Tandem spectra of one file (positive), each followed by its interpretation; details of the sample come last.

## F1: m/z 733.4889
{moz: 253.1943 intensity: 453 assignment: C19H25+ | moz: 271.2050 intensity: 2095 assignment: C19H27O+ | moz: 272.2081 intensity: 455 | moz: 283.2050 intensity: 412 assignment: C20H27O+ | moz: 295.2058 intensity: 516 assignment: C21H27O+ | moz: 313.2156 intensity: 1179 assignment: C21H29O2+ | moz: 331.2260 intensity: 9999 assignment: C21H31O3+ | moz: 332.2296 intensity: 2365 | moz: 333.2328 intensity: 286 | moz: 349.2361 intensity: 1075 assignment: C21H33O4+}
Identity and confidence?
The ion is C42H69O10+. Class: Steroids and steroid derivatives. Confidence 0.99. It comes off at 4.4 min.
Chance of each structure for C21H34O5 [2M+H]+: Cortolone, CC12CCC(O)CC1CCC1C2C(=O)CC2(C)C1CCC2(O)C(O)CO (30%); other (70%)

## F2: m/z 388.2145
{moz: 95.0848 intensity: 967 assignment: C7H11+ | moz: 107.0857 intensity: 1518 assignment: C8H11+ | moz: 108.0113 intensity: 978 assignment: C2H6NO2S+ | moz: 121.1005 intensity: 1623 assignment: C9H13+ | moz: 126.0212 intensity: 9999 assignment: C2H8NO3S+ | moz: 135.1161 intensity: 1727 assignment: C10H15+ | moz: 147.1160 intensity: 919 assignment: C11H15+ | moz: 149.1306 intensity: 1498 | moz: 159.1159 intensity: 962 assignment: C12H15+ | moz: 353.2477 intensity: 955}
Which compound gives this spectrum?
Ion C19H34NO5S+; neutral C19H33NO5S, RDBE 4; structure open. It comes off at 4.6 min.

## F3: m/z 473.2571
{moz: 149.1299 intensity: 1360 | moz: 209.1568 intensity: 931 | moz: 215.1766 intensity: 1039 | moz: 221.1503 intensity: 1034 | moz: 247.1675 intensity: 2015 assignment: C16H23O2+ | moz: 261.1886 intensity: 1319 assignment: C14H29O2S+ | moz: 275.2036 intensity: 981 assignment: C15H31O2S+ | moz: 339.2693 intensity: 908 assignment: C21H39OS+ | moz: 357.2790 intensity: 9999 assignment: C21H41O2S+ | moz: 358.2798 intensity: 3335}
Identity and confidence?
Neutral formula C24H40O7S ([M+H]+); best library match Ursodeoxycholic acid 3-sulfate, SMILES CC(CCC(=O)O)C1CCC2C3C(O)CC4CC(OS(=O)(=O)O)CCC4(C)C3CCC12C. Could also be CC(CCC(=O)O)C1CCC2C3CCC4CC(OS(=O)(=O)O)CCC4(C)C3CC(O)C12C. It comes off at 5.3 min.

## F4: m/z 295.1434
{moz: 130.0663 intensity: 2107 | moz: 136.0756 intensity: 1289 assignment: C8H10NO+ | moz: 221.1054 intensity: 2309 assignment: C15H13N2+ (C3H6O2 lost) | moz: 222.1158 intensity: 2245 | moz: 235.1216 intensity: 4567 assignment: C16H15N2+ (C2H4O2 lost) | moz: 236.1284 intensity: 2252 | moz: 249.1394 intensity: 1461 | moz: 277.1315 intensity: 1538 assignment: C18H17N2O+ (H2O lost) | moz: 280.1190 intensity: 5229 assignment: C17H16N2O2+• | moz: 295.1433 intensity: 9999 assignment: C18H19N2O2+ (precursor)}
Which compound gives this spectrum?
The ion is C18H19N2O2+. Confidence 0.99. It comes off at 5.1 min.

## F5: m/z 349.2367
{moz: 149.1323 intensity: 1738 assignment: C11H17+ | moz: 161.0955 intensity: 5131 assignment: C11H13O+ | moz: 175.1107 intensity: 3869 assignment: C12H15O+ | moz: 189.1265 intensity: 1726 assignment: C13H17O+ | moz: 253.1942 intensity: 9999 assignment: C19H25+ (C2H8O4 lost) | moz: 271.2050 intensity: 9447 assignment: C19H27O+ (C2H6O3 lost) | moz: 295.2049 intensity: 2450 assignment: C21H27O+ (3 H2O lost) | moz: 313.2149 intensity: 3352 assignment: C21H29O2+ (2 H2O lost) | moz: 331.2259 intensity: 9467 assignment: C21H31O3+ (H2O lost) | moz: 332.2288 intensity: 1900}
Annotation?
The ion is C21H33O4+. Class: Steroids and steroid derivatives. Confidence 1.00. It comes off at 4.3 min.

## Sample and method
Species: Acinonyx jubatus
Instrument: maXis
Run details: method: C18 UHPLC, maXis Q-TOF, positive mode; extract: 50% methanol; material: feces; treatment: diet transition phase 3
Title: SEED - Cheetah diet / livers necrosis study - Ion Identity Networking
Tags: cheetah, liver, diet, food, fecal
MassIVE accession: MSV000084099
